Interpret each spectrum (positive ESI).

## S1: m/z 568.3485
abundant [>50%]: 356.2958 [C24H38NO+]
less abundant [15-50%]: 321.2578 339.2688 [C24H35O+] 374.3063 [C24H40NO2+]
low abundance [<15%]: 100.0757 [C5H10NO+] 135.1173 [C10H15+] 161.1328 [C12H17+] 215.1800 [C16H23+] 357.3010 392.3168 [C24H42NO3+]
Interpretation: Likely formula C30H49NO9 ([M+H]+, ion C30H50NO9+). Confidence 0.93. tR 3.9 min.
Possible structures for C30H49NO9 [M+H]+ (probability): CC(CCC(N)=O)C1CCC2C3CCC4CC(OC5OC(C(=O)O)C(O)C(O)C5O)CCC4(C)C3CC(O)C12C (in silico), p=20% | not listed, p=80%

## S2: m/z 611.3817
abundant [>50%]: 381.3160 [C27H41O+]
less abundant [15-50%]: 81.0702 [C6H9+] 109.1013 [C8H13+] 145.1013 [C11H13+] 159.1171 [C12H15+] 325.2534 [C23H33O+] 363.3056 399.3261 [C27H43O2+] 557.3476 [C33H49O7+]
low abundance [<15%]: 255.2109 [C19H27+]
Interpretation: Ion formula C33H55O10+; adduct and structure open. Confidence 0.93. tR 4.0 min.

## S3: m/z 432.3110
abundant [>50%]: 255.2108 [C19H27+] 414.3007 [C26H40NO3+]
less abundant [15-50%]: 76.0396 [C2H6NO2+] 135.1169 [C10H15+] 145.1013 [C11H13+] 147.1170 [C11H15+] 161.1327 [C12H17+] 256.2142 321.2577 [C24H33+] 339.2687 [C24H35O+]
Interpretation: Ion formula C26H42NO4+; adduct and structure open. Likely class: Steroids and steroid derivatives. Confidence 1.00. tR 4.0 min.

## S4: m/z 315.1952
abundant [>50%]: 69.0703 [C5H9+] 85.0286 [C4H5O2+] 95.0857 [C7H11+] 109.1013 [C8H13+] 137.0963 [C9H13O+] 147.1171 [C11H15+] 159.0807 [C11H11O+] 167.1181 190.9864 297.1850 [C20H25O2+]
Interpretation: Ion formula C20H27O3+; adduct and structure open. Confidence 1.00. tR 4.2 min.

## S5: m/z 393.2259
abundant [>50%]: 393.2253 [C20H34NaO6+ precursor]
less abundant [15-50%]: 225.1100 [C10H18NaO4+]
low abundance [<15%]: 81.0701 [C6H9+] 93.0701 [C7H9+] 95.0858 [C7H11+] 121.1017 [C9H13+] 149.0237 [C8H5O3+] 150.0269 261.1466 [C14H22NaO3+] 375.2166 [C20H32NaO5+]
Interpretation: Ion formula C20H34NaO6+; adduct and structure open. Confidence 0.95. tR 4.2 min.

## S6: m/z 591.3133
abundant [>50%]: 415.2826 [C24H40NaO4+] 591.3146 [C30H48NaO10+ precursor]
low abundance [<15%]: 163.0005 [C6H4NaO4+] 180.1018 181.0110 199.0220 [C6H8NaO6+] 217.0319 [C6H10NaO7+] 416.2850 452.2478 470.2615
Interpretation: Likely formula C30H48O10 ([M+Na]+, ion C30H48NaO10+). Confidence 0.96. tR 4.3 min.
Possible structures for C30H48O10 [M+Na]+ (probability): chenodeoxycholoyl-24-O-(beta-glucuronate), CC(CCC(=O)OC1OC(C(=O)O)C(O)C(O)C1O)C1CCC2C3C(O)CC4CC(O)CCC4(C)C3CCC12C, p=18% | hyodeoxycholate 6-O-(beta-glucuronate), CC(CCC(=O)O)C1CCC2C3CC(OC4OC(C(=O)O)C(O)C(O)C4O)C4CC(O)CCC4(C)C3CCC12C, p=10% | CC(CCC(=O)O)C1CCC2C3C(O)CC4CC(OC5OC(C(=O)O)C(O)C(O)C5O)CCC4(C)C3CCC12C, p=7% | deoxycholoyl-24-O-(beta-glucuronate), CC(CCC(=O)OC1OC(C(=O)O)C(O)C(O)C1O)C1CCC2C3CCC4CC(O)CCC4(C)C3CC(O)C12C, p=7% | not listed, p=58%

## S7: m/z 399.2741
abundant [>50%]: 81.0701 [C6H9+] 95.0857 [C7H11+] 97.0650 [C6H9O+] 99.0805 [C6H11O+] 107.0857 [C8H11+] 109.1012 [C8H13+] 133.1011 [C10H13+] 177.1274 [C12H17O+]
less abundant [15-50%]: 69.0703 [C5H9+] 135.1170 [C10H15+]
Interpretation: Likely formula C22H38O6 ([M+H]+, ion C22H39O6+). Confidence 0.84. tR 4.4 min.

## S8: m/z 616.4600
abundant [>50%]: 59.0497 [C3H7O+] 202.0840 313.1518
less abundant [15-50%]: 117.0911 [C6H13O2+] 315.1675 [C15H25NO6+•] 325.1523
low abundance [<15%]: 57.0341 [C3H5O+] 146.0578 175.1331 [C9H19O3+] 314.1554
Interpretation: Ion formula C30H66NO11+; adduct and structure open. Likely class: Organooxygen compounds. Confidence 0.98. tR 4.4 min.

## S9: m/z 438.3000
abundant [>50%]: 438.3004 [C28H40NO3+ precursor]
low abundance [<15%]: 81.0702 [C6H9+] 95.0859 [C7H11+] 105.0700 [C8H9+] 107.0859 [C8H11+] 109.1016 [C8H13+] 121.1019 [C9H13+] 133.1017 [C10H13+] 147.1172 [C11H15+] 171.1171 [C13H15+]
Interpretation: Ion formula probably C28H40NO3+. Confidence 0.89. tR 4.5 min.

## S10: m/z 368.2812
abundant [>50%]: 85.0286 [C4H5O2+] 368.2801 [C21H38NO4+ precursor]
less abundant [15-50%]: 60.0813 [C3H10N+] 69.0703 [C5H9+] 109.1013 [C8H13+]
low abundance [<15%]: 81.0701 [C6H9+] 95.0857 [C7H11+] 97.1014 [C7H13+] 171.0654 189.1638
Interpretation: Level 3: related to CAR 18:2, with -C4H8 (-56.0626 Da). (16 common, 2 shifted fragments) Ion C21H38NO4+, neutral C21H37NO4. The formula is firmer than the structure. tR 4.5 min.

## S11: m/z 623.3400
abundant [>50%]: 255.2109 [C19H27+]
less abundant [15-50%]: 273.2213 [C19H29O+]
low abundance [<15%]: 145.1014 [C11H13+] 147.1170 [C11H15+] 159.1172 [C12H15+] 161.1329 [C12H17+] 173.1330 [C13H17+] 256.2140 411.2894 [C27H39O3+] 449.2538 [C25H37O7+]
Interpretation: Likely formula C33H50O11 ([M+H]+, ion C33H51O11+). Confidence 0.95. tR 4.7 min.
Possible structures for C33H50O11 [M+H]+ (probability): CC1C2C(CC3C4CCC5CC(OC6OC(C(=O)O)C(O)C(O)C6O)CCC5(C)C4CCC32C)OC12CCC(C(=O)O)CO2 (in silico), p=14% | not listed, p=86%

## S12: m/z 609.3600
abundant [>50%]: 255.2108 [C19H27+]
less abundant [15-50%]: 273.2212 [C19H29O+] 449.2534 [C25H37O7+]
low abundance [<15%]: 145.1013 [C11H13+] 147.1169 [C11H15+] 159.1171 [C12H15+] 161.1328 [C12H17+] 173.1330 [C13H17+] 256.2141 397.3090 [C27H41O2+]
Interpretation: Likely formula C33H52O10 ([M+H]+, ion C33H53O10+). Confidence 0.98. tR 4.8 min.

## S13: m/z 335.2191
abundant [>50%]: 335.2197 [C18H32NaO4+ precursor]
less abundant [15-50%]: 89.0599
low abundance [<15%]: 57.0705 [C4H9+] 69.0454 71.0862 [C5H11+] 81.0701 [C6H9+] 95.0853 [C7H11+] 131.0858 [C10H11+] 165.0916 [C10H13O2+] 255.0654
Interpretation: Ion formula C18H32NaO4+; adduct and structure open. Another ion of the same compound would help confirm this. Confidence 0.97. tR 5.3 min.

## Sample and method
Sample origin: Homo sapiens
MS platform: Q Exactive
Study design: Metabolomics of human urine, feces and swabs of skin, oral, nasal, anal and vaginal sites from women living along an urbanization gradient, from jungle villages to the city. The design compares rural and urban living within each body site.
Material: urine
Clinical group: healthy
Extract: methanol
Method: C18 positive ESI, Q Exactive
Data set: Amerindians UrbanizationGradient
Tags: feces, urine, skin, urban
